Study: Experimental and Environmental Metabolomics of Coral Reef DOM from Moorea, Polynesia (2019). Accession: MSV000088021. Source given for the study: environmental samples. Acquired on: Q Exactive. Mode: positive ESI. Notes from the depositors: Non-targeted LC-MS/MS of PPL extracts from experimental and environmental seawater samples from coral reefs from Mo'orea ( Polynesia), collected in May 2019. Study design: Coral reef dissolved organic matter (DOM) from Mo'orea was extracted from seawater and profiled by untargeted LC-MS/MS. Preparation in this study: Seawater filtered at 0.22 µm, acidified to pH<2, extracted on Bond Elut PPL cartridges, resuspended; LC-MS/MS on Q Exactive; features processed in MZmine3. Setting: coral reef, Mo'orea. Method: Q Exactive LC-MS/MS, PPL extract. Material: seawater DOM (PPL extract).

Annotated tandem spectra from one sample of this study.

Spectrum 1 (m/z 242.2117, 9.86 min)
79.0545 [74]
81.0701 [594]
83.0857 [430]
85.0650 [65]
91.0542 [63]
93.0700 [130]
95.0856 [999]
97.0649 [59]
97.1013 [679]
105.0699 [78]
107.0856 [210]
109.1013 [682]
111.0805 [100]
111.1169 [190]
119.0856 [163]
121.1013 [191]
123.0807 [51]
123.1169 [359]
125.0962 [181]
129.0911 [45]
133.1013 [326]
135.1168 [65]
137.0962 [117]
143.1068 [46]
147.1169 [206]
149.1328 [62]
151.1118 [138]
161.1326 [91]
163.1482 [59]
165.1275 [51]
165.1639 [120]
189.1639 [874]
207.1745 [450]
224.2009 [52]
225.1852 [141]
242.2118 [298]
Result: Composition C14H28NO2+; not identified further.
Annotated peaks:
- 79.0545 C6H7+
- 81.0701 C6H9+
- 83.0857 C6H11+
- 85.0650 C5H9O+
- 91.0542 C7H7+
- 93.0700 C7H9+
- 95.0856 C7H11+
- 97.0649 C6H9O+
- 97.1013 C7H13+
- 105.0699 C8H9+
- 107.0856 C8H11+
- 109.1013 C8H13+
- 111.0805 C7H11O+
- 111.1169 C8H15+
- 119.0856 C9H11+
- 121.1013 C9H13+
- 123.0807 C8H11O+
- 123.1169 C9H15+
- 125.0962 C8H13O+
- 129.0911 C7H13O2+
- 133.1013 C10H13+
- 143.1068 C8H15O2+ (loss of C6H13N)
- 147.1169 C11H15+ (loss of C3H13NO2)
- 149.1328 C11H17+ (loss of C3H11NO2)
- 161.1326 C12H17+ (loss of C2H11NO2)
- 163.1482 C12H19+ (loss of C2H9NO2)
- 165.1275 C11H17O+ (loss of C3H11NO)
- 165.1639 C12H21+ (loss of C2H7NO2)
- 189.1639 C14H21+ (loss of 2 H2O + NH3)
- 207.1745 C14H23O+ (loss of H2O + NH3)
- 224.2009 C14H26NO+ (loss of H2O)
- 225.1852 C14H25O2+ (loss of NH3)
- 242.2118 C14H28NO2+ (precursor)

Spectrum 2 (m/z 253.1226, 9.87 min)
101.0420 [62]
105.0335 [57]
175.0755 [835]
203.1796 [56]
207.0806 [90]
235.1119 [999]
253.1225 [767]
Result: Ion C17H17O2+, likely [M+H]+ of C17H16O2; structure open.
Annotated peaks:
- 105.0335 C7H5O+
- 175.0755 C11H11O2+ (loss of C6H6)
- 207.0806 C15H11O+ (loss of C2H6O)
- 235.1119 C17H15O+ (loss of H2O)
- 253.1225 C17H17O2+ (precursor)

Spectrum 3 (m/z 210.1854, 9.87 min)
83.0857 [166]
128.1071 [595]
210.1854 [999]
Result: Ion C13H24NO+, likely [M+H]+ of C13H23NO; structure open.
Annotated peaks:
- 83.0857 C6H11+
- 128.1071 C7H14NO+ (loss of C6H10)
- 210.1854 C13H24NO+ (precursor)

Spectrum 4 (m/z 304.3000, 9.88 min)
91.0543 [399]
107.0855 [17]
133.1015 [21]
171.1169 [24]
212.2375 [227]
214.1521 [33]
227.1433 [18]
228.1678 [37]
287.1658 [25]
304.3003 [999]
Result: Benzododecinium, CCCCCCCCCCCC[N+](C)(C)Cc1ccccc1 or a close isomer (C21H38N, [M]+).
Annotated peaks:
- 91.0543 C7H7+
- 107.0855 C8H11+
- 133.1015 C10H13+
- 212.2375 C14H30N+ (loss of C7H8)
- 304.3003 C21H38N+ (precursor)
Candidates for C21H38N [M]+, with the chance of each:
- Benzododecinium, CCCCCCCCCCCC[N+](C)(C)Cc1ccccc1 (92%)
- none of these (8%)

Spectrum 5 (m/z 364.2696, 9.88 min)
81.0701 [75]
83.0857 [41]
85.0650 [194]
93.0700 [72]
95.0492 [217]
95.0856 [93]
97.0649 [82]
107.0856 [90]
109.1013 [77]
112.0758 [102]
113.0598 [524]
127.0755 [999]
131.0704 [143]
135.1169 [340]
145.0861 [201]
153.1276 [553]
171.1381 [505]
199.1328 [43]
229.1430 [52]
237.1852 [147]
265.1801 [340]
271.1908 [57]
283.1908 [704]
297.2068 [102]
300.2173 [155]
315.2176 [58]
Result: Ion C18H38NO6+, likely [M+NH4]+ of C18H34O6; structure open.
Annotated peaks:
- 81.0701 C6H9+
- 83.0857 C6H11+
- 85.0650 C5H9O+
- 93.0700 C7H9+
- 95.0492 C6H7O+
- 95.0856 C7H11+
- 97.0649 C6H9O+
- 107.0856 C8H11+
- 109.1013 C8H13+
- 113.0598 C6H9O2+
- 127.0755 C7H11O2+
- 131.0704 C6H11O3+
- 135.1169 C10H15+
- 145.0861 C7H13O3+
- 153.1276 C10H17O+
- 171.1381 C10H19O2+
- 199.1328 C11H19O3+
- 237.1852 C15H25O2+
- 265.1801 C16H25O3+ (loss of C2H13NO3)
- 271.1908 C15H27O4+ (loss of C3H11NO2)
- 283.1908 C16H27O4+ (loss of C2H11NO2)
- 297.2068 C17H29O4+ (loss of CH9NO2)
- 300.2173 C16H30NO4+ (loss of C2H8O2)
- 315.2176 C17H31O5+ (loss of CH7NO)

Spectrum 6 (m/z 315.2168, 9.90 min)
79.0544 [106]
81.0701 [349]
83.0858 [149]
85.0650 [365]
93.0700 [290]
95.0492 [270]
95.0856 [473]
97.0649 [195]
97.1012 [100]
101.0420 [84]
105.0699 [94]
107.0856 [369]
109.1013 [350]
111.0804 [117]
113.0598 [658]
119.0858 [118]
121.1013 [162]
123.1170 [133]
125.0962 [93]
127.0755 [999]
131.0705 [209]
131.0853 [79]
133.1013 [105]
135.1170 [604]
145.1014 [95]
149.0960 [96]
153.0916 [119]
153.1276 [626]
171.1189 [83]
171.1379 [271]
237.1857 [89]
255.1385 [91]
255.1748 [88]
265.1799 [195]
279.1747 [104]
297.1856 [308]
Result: Composition C17H31O5+; not identified further.
Annotated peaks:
- 79.0544 C6H7+
- 81.0701 C6H9+
- 83.0858 C6H11+
- 85.0650 C5H9O+
- 93.0700 C7H9+
- 95.0492 C6H7O+
- 95.0856 C7H11+
- 97.0649 C6H9O+
- 97.1012 C7H13+
- 105.0699 C8H9+
- 107.0856 C8H11+
- 109.1013 C8H13+
- 111.0804 C7H11O+
- 113.0598 C6H9O2+
- 119.0858 C9H11+
- 121.1013 C9H13+
- 123.1170 C9H15+
- 125.0962 C8H13O+
- 127.0755 C7H11O2+
- 131.0705 C6H11O3+
- 131.0853 C10H11+
- 133.1013 C10H13+
- 135.1170 C10H15+
- 145.1014 C11H13+
- 149.0960 C10H13O+
- 153.0916 C9H13O2+
- 153.1276 C10H17O+
- 171.1379 C10H19O2+
- 237.1857 C15H25O2+ (loss of C2H6O3)
- 265.1799 C16H25O3+ (loss of CH6O2)

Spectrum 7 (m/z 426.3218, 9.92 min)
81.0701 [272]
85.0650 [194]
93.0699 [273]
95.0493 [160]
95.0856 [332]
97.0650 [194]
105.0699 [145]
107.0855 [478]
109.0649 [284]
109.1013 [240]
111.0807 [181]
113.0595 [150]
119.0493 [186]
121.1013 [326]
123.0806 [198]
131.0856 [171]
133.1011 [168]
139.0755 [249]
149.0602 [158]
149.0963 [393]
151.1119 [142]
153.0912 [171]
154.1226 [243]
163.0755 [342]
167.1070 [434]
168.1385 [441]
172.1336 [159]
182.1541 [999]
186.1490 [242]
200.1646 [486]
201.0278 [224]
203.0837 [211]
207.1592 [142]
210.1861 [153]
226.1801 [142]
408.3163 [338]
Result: Composition C24H44NO5+; not identified further.
Annotated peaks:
- 81.0701 C6H9+
- 85.0650 C5H9O+
- 93.0699 C7H9+
- 95.0493 C6H7O+
- 95.0856 C7H11+
- 97.0650 C6H9O+
- 105.0699 C8H9+
- 107.0855 C8H11+
- 109.0649 C7H9O+
- 109.1013 C8H13+
- 111.0807 C7H11O+
- 113.0595 C6H9O2+
- 119.0493 C8H7O+
- 121.1013 C9H13+
- 123.0806 C8H11O+
- 131.0856 C10H11+
- 133.1011 C10H13+
- 139.0755 C8H11O2+
- 149.0602 C9H9O2+
- 149.0963 C10H13O+
- 151.1119 C10H15O+
- 153.0912 C9H13O2+
- 154.1226 C9H16NO+
- 163.0755 C10H11O2+
- 167.1070 C10H15O2+
- 168.1385 C10H18NO+
- 172.1336 C9H18NO2+
- 182.1541 C11H20NO+
- 186.1490 C10H20NO2+
- 200.1646 C11H22NO2+
- 207.1592 C10H23O4+
- 210.1861 C13H24NO+
- 226.1801 C13H24NO2+

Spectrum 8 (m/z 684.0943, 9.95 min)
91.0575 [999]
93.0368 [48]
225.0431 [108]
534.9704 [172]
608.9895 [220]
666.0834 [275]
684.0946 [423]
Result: Unassigned.

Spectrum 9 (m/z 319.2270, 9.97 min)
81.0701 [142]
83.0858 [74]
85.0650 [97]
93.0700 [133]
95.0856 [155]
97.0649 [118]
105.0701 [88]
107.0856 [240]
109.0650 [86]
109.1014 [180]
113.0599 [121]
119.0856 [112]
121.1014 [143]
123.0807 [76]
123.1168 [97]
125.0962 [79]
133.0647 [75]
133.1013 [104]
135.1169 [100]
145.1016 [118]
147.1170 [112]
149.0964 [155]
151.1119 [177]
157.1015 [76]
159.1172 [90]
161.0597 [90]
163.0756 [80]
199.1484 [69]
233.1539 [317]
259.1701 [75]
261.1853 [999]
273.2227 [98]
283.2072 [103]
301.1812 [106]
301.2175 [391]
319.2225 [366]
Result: Composition C20H31O3+; not identified further.
Annotated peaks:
- 81.0701 C6H9+
- 83.0858 C6H11+
- 85.0650 C5H9O+
- 93.0700 C7H9+
- 95.0856 C7H11+
- 97.0649 C6H9O+
- 105.0701 C8H9+
- 107.0856 C8H11+
- 109.0650 C7H9O+
- 109.1014 C8H13+
- 113.0599 C6H9O2+
- 119.0856 C9H11+
- 121.1014 C9H13+
- 123.0807 C8H11O+
- 123.1168 C9H15+
- 125.0962 C8H13O+
- 133.0647 C9H9O+
- 133.1013 C10H13+
- 135.1169 C10H15+
- 145.1016 C11H13+
- 147.1170 C11H15+
- 149.0964 C10H13O+
- 151.1119 C10H15O+
- 157.1015 C12H13+
- 159.1172 C12H15+
- 161.0597 C10H9O2+
- 163.0756 C10H11O2+
- 199.1484 C15H19+
- 233.1539 C15H21O2+ (loss of C5H10O)
- 259.1701 C17H23O2+ (loss of C3H8O)
- 261.1853 C17H25O2+ (loss of C3H6O)

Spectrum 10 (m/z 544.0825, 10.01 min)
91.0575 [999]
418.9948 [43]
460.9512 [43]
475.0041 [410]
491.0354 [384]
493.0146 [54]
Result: Not annotated.

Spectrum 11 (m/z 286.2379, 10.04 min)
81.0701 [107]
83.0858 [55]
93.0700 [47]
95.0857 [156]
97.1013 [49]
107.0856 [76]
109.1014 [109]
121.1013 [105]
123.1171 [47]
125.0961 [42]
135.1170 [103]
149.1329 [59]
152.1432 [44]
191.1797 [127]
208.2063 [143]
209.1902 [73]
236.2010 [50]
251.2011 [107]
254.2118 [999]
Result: Composition C16H32NO3+; not identified further.
Annotated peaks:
- 81.0701 C6H9+
- 83.0858 C6H11+
- 93.0700 C7H9+
- 95.0857 C7H11+
- 97.1013 C7H13+
- 107.0856 C8H11+
- 109.1014 C8H13+
- 121.1013 C9H13+
- 123.1171 C9H15+
- 125.0961 C8H13O+
- 135.1170 C10H15+
- 149.1329 C11H17+
- 152.1432 C10H18N+
- 191.1797 C14H23+ (loss of C2H9NO3)
- 208.2063 C14H26N+ (loss of C2H6O3)
- 209.1902 C14H25O+ (loss of C2H7NO2)
- 236.2010 C15H26NO+ (loss of CH6O2)
- 251.2011 C16H27O2+ (loss of H2O + NH3)
- 254.2118 C15H28NO2+ (loss of CH4O)

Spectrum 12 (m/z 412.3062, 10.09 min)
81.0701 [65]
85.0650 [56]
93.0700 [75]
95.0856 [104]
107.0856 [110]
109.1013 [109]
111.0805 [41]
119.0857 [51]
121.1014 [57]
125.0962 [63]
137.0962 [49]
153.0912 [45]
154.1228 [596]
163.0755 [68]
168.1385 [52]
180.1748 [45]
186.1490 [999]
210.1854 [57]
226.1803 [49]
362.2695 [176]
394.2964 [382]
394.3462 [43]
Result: Ion C23H42NO5+, likely [M+H]+ of C23H41NO5; structure open.
Annotated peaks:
- 81.0701 C6H9+
- 85.0650 C5H9O+
- 93.0700 C7H9+
- 95.0856 C7H11+
- 107.0856 C8H11+
- 109.1013 C8H13+
- 111.0805 C7H11O+
- 119.0857 C9H11+
- 121.1014 C9H13+
- 125.0962 C8H13O+
- 137.0962 C9H13O+
- 153.0912 C9H13O2+
- 154.1228 C9H16NO+
- 163.0755 C10H11O2+
- 168.1385 C10H18NO+
- 180.1748 C12H22N+
- 186.1490 C10H20NO2+
- 210.1854 C13H24NO+
- 226.1803 C13H24NO2+
- 362.2695 C22H36NO3+ (loss of CH6O2)
- 394.2964 C23H40NO4+ (loss of H2O)

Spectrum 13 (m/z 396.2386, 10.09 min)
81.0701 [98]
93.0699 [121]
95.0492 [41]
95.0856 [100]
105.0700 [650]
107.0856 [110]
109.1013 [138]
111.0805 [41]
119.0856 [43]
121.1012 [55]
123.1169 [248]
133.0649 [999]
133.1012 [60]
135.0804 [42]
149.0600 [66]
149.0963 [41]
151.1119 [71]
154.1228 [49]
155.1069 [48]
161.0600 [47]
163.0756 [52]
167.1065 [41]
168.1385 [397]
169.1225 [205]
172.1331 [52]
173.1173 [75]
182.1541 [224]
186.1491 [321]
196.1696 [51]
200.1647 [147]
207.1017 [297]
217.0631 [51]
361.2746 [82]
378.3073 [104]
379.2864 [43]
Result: Composition C21H34NO6+; not identified further.
Annotated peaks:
- 81.0701 C6H9+
- 93.0699 C7H9+
- 95.0492 C6H7O+
- 95.0856 C7H11+
- 105.0700 C8H9+
- 107.0856 C8H11+
- 109.1013 C8H13+
- 111.0805 C7H11O+
- 119.0856 C9H11+
- 121.1012 C9H13+
- 123.1169 C9H15+
- 133.0649 C9H9O+
- 133.1012 C10H13+
- 135.0804 C9H11O+
- 149.0600 C9H9O2+
- 149.0963 C10H13O+
- 151.1119 C10H15O+
- 154.1228 C9H16NO+
- 155.1069 C9H15O2+
- 161.0600 C10H9O2+
- 163.0756 C10H11O2+
- 167.1065 C10H15O2+
- 168.1385 C10H18NO+
- 169.1225 C10H17O2+
- 172.1331 C9H18NO2+
- 173.1173 C9H17O3+
- 182.1541 C11H20NO+
- 186.1491 C10H20NO2+
- 196.1696 C12H22NO+
- 200.1647 C11H22NO2+
- 207.1017 C12H15O3+

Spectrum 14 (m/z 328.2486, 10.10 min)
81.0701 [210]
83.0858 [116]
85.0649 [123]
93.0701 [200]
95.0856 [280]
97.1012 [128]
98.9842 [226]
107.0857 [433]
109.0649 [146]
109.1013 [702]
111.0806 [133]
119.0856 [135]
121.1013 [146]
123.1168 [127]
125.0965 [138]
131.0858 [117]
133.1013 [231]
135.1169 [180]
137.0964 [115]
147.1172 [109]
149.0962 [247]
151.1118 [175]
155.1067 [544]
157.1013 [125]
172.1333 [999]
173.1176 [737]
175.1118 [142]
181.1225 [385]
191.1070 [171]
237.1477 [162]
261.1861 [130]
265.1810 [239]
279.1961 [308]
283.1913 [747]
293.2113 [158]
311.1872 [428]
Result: Composition C18H34NO4+; not identified further.
Annotated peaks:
- 81.0701 C6H9+
- 83.0858 C6H11+
- 85.0649 C5H9O+
- 93.0701 C7H9+
- 95.0856 C7H11+
- 97.1012 C7H13+
- 107.0857 C8H11+
- 109.0649 C7H9O+
- 109.1013 C8H13+
- 111.0806 C7H11O+
- 119.0856 C9H11+
- 121.1013 C9H13+
- 123.1168 C9H15+
- 125.0965 C8H13O+
- 131.0858 C10H11+
- 133.1013 C10H13+
- 135.1169 C10H15+
- 137.0964 C9H13O+
- 147.1172 C11H15+
- 149.0962 C10H13O+
- 151.1118 C10H15O+
- 155.1067 C9H15O2+
- 157.1013 C12H13+
- 172.1333 C9H18NO2+
- 173.1176 C9H17O3+
- 175.1118 C12H15O+
- 181.1225 C11H17O2+
- 261.1861 C17H25O2+ (loss of CH9NO2)
- 265.1810 C16H25O3+ (loss of C2H9NO)
- 279.1961 C17H27O3+ (loss of CH7NO)
- 283.1913 C16H27O4+ (loss of C2H7N)
- 293.2113 C18H29O3+ (loss of H2O + NH3)

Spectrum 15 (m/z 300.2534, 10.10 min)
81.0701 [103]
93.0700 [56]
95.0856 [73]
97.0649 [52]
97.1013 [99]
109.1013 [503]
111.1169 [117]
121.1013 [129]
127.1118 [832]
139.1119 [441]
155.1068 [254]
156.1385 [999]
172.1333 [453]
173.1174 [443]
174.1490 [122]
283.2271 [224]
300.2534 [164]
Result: Composition C17H34NO3+; not identified further.
Annotated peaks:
- 81.0701 C6H9+
- 93.0700 C7H9+
- 95.0856 C7H11+
- 97.0649 C6H9O+
- 97.1013 C7H13+
- 109.1013 C8H13+
- 111.1169 C8H15+
- 121.1013 C9H13+
- 127.1118 C8H15O+
- 139.1119 C9H15O+
- 155.1068 C9H15O2+
- 156.1385 C9H18NO+
- 172.1333 C9H18NO2+
- 173.1174 C9H17O3+
- 174.1490 C9H20NO2+
- 283.2271 C17H31O3+ (loss of NH3)
- 300.2534 C17H34NO3+ (precursor)

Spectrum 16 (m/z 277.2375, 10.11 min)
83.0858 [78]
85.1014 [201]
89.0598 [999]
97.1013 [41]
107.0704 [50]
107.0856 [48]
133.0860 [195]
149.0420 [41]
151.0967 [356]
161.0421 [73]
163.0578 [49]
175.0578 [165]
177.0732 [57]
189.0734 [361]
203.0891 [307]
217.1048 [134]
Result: Ion C15H33O4+, likely [M+H]+ of C15H32O4; structure open.
Annotated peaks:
- 83.0858 C6H11+
- 85.1014 C6H13+
- 97.1013 C7H13+
- 107.0704 C4H11O3+
- 107.0856 C8H11+
- 151.0967 C6H15O4+
Candidates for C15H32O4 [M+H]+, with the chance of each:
- 2-[2-(2-nonoxyethoxy)ethoxy]ethanol, CCCCCCCCCOCCOCCOCCO (17%)
- none of these (83%)

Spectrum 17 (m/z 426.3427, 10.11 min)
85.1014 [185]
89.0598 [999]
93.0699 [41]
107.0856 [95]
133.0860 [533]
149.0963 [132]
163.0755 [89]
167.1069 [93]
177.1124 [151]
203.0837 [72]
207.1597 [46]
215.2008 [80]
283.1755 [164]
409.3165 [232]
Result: Ion C21H48NO7+, likely [M+NH4]+ of C21H44O7; structure open.
Annotated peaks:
- 85.1014 C6H13+
- 89.0598 C4H9O2+
- 93.0699 C7H9+
- 107.0856 C8H11+
- 133.0860 C6H13O3+
- 149.0963 C10H13O+
- 163.0755 C10H11O2+
- 167.1069 C10H15O2+
- 177.1124 C8H17O4+
- 207.1597 C10H23O4+
- 215.2008 C13H27O2+
- 283.1755 C12H27O7+
- 409.3165 C21H45O7+ (loss of NH3)
Candidates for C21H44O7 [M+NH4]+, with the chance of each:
- CCCCCCCCCOCCOCCOCCOCCOCCOCCO (49%)
- none of these (51%)

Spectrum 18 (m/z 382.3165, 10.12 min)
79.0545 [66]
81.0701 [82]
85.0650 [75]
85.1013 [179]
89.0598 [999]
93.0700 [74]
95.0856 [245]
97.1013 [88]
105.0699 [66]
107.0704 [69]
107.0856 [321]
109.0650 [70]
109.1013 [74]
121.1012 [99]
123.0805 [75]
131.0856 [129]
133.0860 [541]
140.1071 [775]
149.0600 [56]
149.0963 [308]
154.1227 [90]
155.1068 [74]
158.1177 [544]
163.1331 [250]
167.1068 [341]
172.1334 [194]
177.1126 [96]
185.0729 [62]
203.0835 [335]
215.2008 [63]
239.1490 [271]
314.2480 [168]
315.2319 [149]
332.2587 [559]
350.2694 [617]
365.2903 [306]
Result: Composition C19H44NO6+; not identified further.
Annotated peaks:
- 79.0545 C6H7+
- 81.0701 C6H9+
- 85.0650 C5H9O+
- 85.1013 C6H13+
- 89.0598 C4H9O2+
- 93.0700 C7H9+
- 95.0856 C7H11+
- 97.1013 C7H13+
- 105.0699 C8H9+
- 107.0704 C4H11O3+
- 107.0856 C8H11+
- 109.0650 C7H9O+
- 109.1013 C8H13+
- 121.1012 C9H13+
- 123.0805 C8H11O+
- 131.0856 C10H11+
- 133.0860 C6H13O3+
- 149.0963 C10H13O+
- 154.1227 C9H16NO+
- 155.1068 C9H15O2+
- 158.1177 C8H16NO2+
- 163.1331 C8H19O3+
- 167.1068 C10H15O2+
- 172.1334 C9H18NO2+
- 177.1126 C8H17O4+
- 239.1490 C10H23O6+
- 365.2903 C19H41O6+ (loss of NH3)
